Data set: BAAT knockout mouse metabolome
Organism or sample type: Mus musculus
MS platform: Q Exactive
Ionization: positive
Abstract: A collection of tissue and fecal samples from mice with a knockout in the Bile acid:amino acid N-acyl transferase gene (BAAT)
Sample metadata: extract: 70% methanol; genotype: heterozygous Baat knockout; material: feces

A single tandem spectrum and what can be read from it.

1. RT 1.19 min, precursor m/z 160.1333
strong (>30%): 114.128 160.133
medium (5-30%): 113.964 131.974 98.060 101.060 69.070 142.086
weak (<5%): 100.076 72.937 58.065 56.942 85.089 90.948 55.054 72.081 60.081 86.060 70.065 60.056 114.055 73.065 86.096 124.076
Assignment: Level 3: related to the [M+H]+ ion of N-Methylisoleucine, CCC(C)C(NC)C(=O)O, with +CH2 (+14.0157 Da). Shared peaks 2, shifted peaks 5. That gives C8H17NO2 ([M+H]+). The link is tentative.
Annotated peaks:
  m/z 55.054 C4H7+ loss of C4H11NO2
  m/z 58.065 C3H8N+ loss of C5H10O2
  m/z 69.070 C5H9+ loss of C3H9NO2
  m/z 72.081 C4H10N+ loss of C4H8O2
  m/z 86.096 C5H12N+ loss of C3H6O2
  m/z 114.128 C7H16N+ loss of CH2O2
  m/z 160.133 precursor
